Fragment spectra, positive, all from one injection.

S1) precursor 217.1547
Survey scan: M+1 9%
72.0813 (100, C4H10N+), 116.0706 (32, C5H10NO2+), 74.0605 (12, C3H8NO+), 84.0810 (8, C5H10N+), 70.0657 (7, C4H8N+), 217.1542 (6, C10H21N2O3+ precursor), 55.0549 (4, C4H7+), 118.0862 (4, C5H12NO2+ (C5H9NO lost)), 172.0969 (3), 129.1022 (3), 130.0863 (2), 154.1228 (2), 199.1076 (2), 73.0846 (2)
-> Likely formula C10H20N2O3 ([M+H]+, ion C10H21N2O3+). Class: Carboxylic acids and derivatives. Observed at 0.9 min. Collision energy 30.

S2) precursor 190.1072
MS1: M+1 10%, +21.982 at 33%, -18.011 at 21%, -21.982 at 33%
144.1019 (100, C7H14NO2+ (CH2O2 lost)), 84.0810 (28, C5H10N+), 102.0913 (21, C5H12NO+ (C3H4O3 lost)), 85.0649 (20, C5H9O+), 130.0499 (18, C5H8NO3+ (C3H8O lost)), 190.1071 (13, C8H16NO4+ precursor), 88.0394 (12, C3H6NO2+), 98.0964 (10, C6H12N+ (C2H4O4 lost)), 84.0446 (10, C4H6NO+), 87.0442 (10, C4H7O2+), 148.0968 (8, C6H14NO3+ (C2H2O lost)), 126.0913 (7, C7H12NO+ (CH2O2 + H2O lost)), 130.0862 (6, C6H12NO2+ (C2H4O2 lost)), 85.0843 (5), 127.0865 (5), 144.1382 (5), 172.0968 (5, C8H14NO3+ (H2O lost)), 102.0550 (5, C4H8NO2+ (C4H8O2 lost)), 60.0813 (5, C3H10N+), 112.0755 (5, C6H10NO+ (C2H6O3 lost)), 144.0659 (4, C6H10NO3+ (C2H6O lost)), 60.0450 (4, C2H6NO+)
-> Composition C8H16NO4+; not identified further. Class: Carboxylic acids and derivatives. Observed at 0.9 min. Collision energy 30.

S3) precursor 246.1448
86.0966 (100, C5H12N+), 84.0810 (97, C5H10N+), 72.0813 (81, C4H10N+), 132.0767 (47, C4H10N3O2+), 229.1184 (41, C10H17N2O4+ (NH3 lost)), 186.0875 (41, C7H12N3O3+ (C3H8O lost)), 183.1128 (37, C9H15N2O2+ (CH5NO2 lost)), 212.0918 (36), 118.0862 (33, C5H12NO2+), 166.0863 (33, C9H12NO2+ (CH8N2O2 lost)), 84.0446 (32, C4H6NO+), 143.1179 (26, C7H15N2O+), 129.1022 (25, C6H13N2O+), 187.1077 (23, C8H15N2O3+ (C2H5NO lost)), 229.1542 (22), 141.1022 (22, C7H13N2O+), 200.1255 (20), 116.0706 (20, C5H10NO2+), 70.0657 (20, C4H8N+), 87.0554 (18, C3H7N2O+), 228.1347 (16, C10H18N3O3+ (H2O lost)), 69.0704 (13, C5H9+)
-> Likely formula C10H19N3O4 ([M+H]+, ion C10H20N3O4+). Class: Carboxylic acids and derivatives. Observed at 0.9 min. Collision energy 30.

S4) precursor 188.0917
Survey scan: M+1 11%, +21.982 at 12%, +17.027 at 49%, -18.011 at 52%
84.0810 (100, C5H10N+), 86.0966 (89, C5H12N+), 170.0811 (57, C8H12NO3+ (H2O lost)), 142.0862 (56, C7H12NO2+ (CH2O2 lost)), 130.0862 (49, C6H12NO2+ (C2H2O2 lost)), 84.0446 (44, C4H6NO+), 143.1179 (43), 72.0813 (41, C4H10N+), 128.0706 (36, C6H10NO2+ (C2H4O2 lost)), 188.0915 (33, C8H14NO4+ precursor), 132.1019 (31, C6H14NO2+ (C2O2 lost)), 126.0912 (25, C7H12NO+ (CH2O3 lost)), 142.1227 (24), 100.0757 (24, C5H10NO+ (C3H4O3 lost)), 146.0811 (23, C6H12NO3+ (C2H2O lost)), 117.0740 (23), 129.1021 (21), 116.0706 (19, C5H10NO2+ (C3H4O2 lost)), 60.0814 (16, C3H10N+), 118.0862 (14, C5H12NO2+ (C3H2O2 lost)), 70.0656 (14, C4H8N+), 124.0757 (13, C7H10NO+ (CH2O2 + H2O lost))
-> Likely formula C8H13NO4 ([M+H]+, ion C8H14NO4+). Observed at 0.9 min. Collision energy 30.

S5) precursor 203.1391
116.0706 (100, C5H10NO2+ (C4H9NO lost)), 138.0549 (88), 86.0966 (78, C5H12N+), 186.0760 (61), 132.1019 (48, C6H14NO2+ (C3H5NO lost)), 84.0446 (42, C4H6NO+), 126.0549 (40, C6H8NO2+ (C3H11NO lost)), 60.0450 (34, C2H6NO+), 70.0656 (33, C4H8N+), 144.0656 (32, C6H10NO3+ (C3H9N lost)), 130.0499 (23, C5H8NO3+ (C4H11N lost)), 84.0809 (21, C5H10N+), 142.0499 (16), 114.0550 (16, C5H8NO2+ (C4H11NO lost)), 157.1336 (16, C8H17N2O+ (CH2O2 lost)), 168.0656 (16), 97.0284 (14, C5H5O2+), 203.1374 (14, C9H19N2O3+ precursor), 140.0706 (13, C7H10NO2+ (C2H9NO lost)), 158.1176 (12, C8H16NO2+ (CH3NO lost)), 98.0600 (11, C5H8NO+), 96.0444 (10, C5H6NO+)
-> Composition C9H19N2O3+; not identified further. Class: Carboxylic acids and derivatives. Observed at 0.9 min. Collision energy 30.

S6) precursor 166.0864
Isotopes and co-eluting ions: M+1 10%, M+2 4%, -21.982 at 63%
120.0807 (100, C8H10N+ (CH2O2 lost)), 121.0842 (4), 166.0864 (4, C9H12NO2+ precursor), 103.0542 (3, C8H7+ (CH5NO2 lost)), 124.0473 (3), 131.0490 (3, C9H7O+ (H2O + NH3 lost)), 74.0241 (2), 107.0491 (2, C7H7O+ (C2H5NO lost))
-> Neutral formula C9H11NO2 ([M+H]+); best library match Phenylalanine, SMILES NC(Cc1ccccc1)C(=O)O. No standard was run, so an isomer is possible. Belongs to Organic acids and derivatives > Carboxylic acids and derivatives. May be an in-source fragment of S3. Observed at 0.9 min. Collision energy 30.

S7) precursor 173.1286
86.0966 (100, C5H12N+ (C3H5NO2 lost)), 114.0913 (80, C6H12NO+ (C2H5NO lost)), 116.0706 (73), 128.0706 (64, C6H10NO2+ (C2H7N lost)), 131.1178 (40, C6H15N2O+ (C2H2O lost)), 156.1384 (35), 70.0656 (27, C4H8N+), 72.0813 (18, C4H10N+), 82.0654 (12), 100.0757 (10, C5H10NO+ (C3H7NO lost)), 173.1287 (8, C8H17N2O2+ precursor), 103.1229 (8, C5H15N2+ (C3H2O2 lost)), 156.0655 (8), 71.0496 (8, C4H7O+), 128.9507 (8), 146.9615 (7), 128.1068 (7, C7H14NO+ (CH3NO lost)), 84.0809 (6, C5H10N+ (C3H7NO2 lost)), 127.0866 (6), 114.0551 (6), 72.0449 (5, C3H6NO+), 123.9453 (4)
-> [M+H]+ of C8H16N2O2. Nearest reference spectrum N-(4-acetamidobutyl)acetamide, CC(=O)NCCCCNC(C)=O; the fit is partial, so an isomer is as likely. Class: Organic acids and derivatives > Carboxylic acids and derivatives. Observed at 1.0 min. Collision energy 30.

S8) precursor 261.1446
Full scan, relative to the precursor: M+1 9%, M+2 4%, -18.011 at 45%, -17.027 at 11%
86.0966 (100, C5H12N+), 197.1286 (60, C10H17N2O2+ (CH2O2 + H2O lost)), 84.0446 (43, C4H6NO+), 243.1333 (36, C11H19N2O4+ (H2O lost)), 132.1020 (26, C6H14NO2+), 84.0810 (19, C5H10N+), 261.1451 (14, C11H21N2O5+ precursor), 129.0657 (13, C5H9N2O2+), 102.0550 (11, C4H8NO2+), 148.0606 (10, C5H10NO4+), 198.1313 (8), 243.1542 (7), 244.1374 (6), 70.0656 (6, C4H8N+), 72.0814 (6, C4H10N+), 85.0285 (5, C4H5O2+), 129.1022 (5, C6H13N2O+), 87.0999 (5), 83.0607 (5, C4H7N2+), 69.0706 (4, C5H9+), 130.0502 (4, C5H8NO3+), 130.0865 (4, C6H12NO2+)
-> Likely formula C11H20N2O5 ([M+H]+, ion C11H21N2O5+). Class: Carboxylic acids and derivatives. Observed at 1.0 min. Collision energy 30.
Possible structures for C11H20N2O5 [M+H]+ (probability): Glu-Leu, CC(C)CC(NC(=O)C(N)CCC(=O)O)C(=O)O 10%; glutamylisoleucine, CCC(C)C(NC(=O)C(N)CCC(=O)O)C(=O)O 10%; something else 80%

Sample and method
Mass spectrometer: Thermo Scientific Q Exactive Plus
MassIVE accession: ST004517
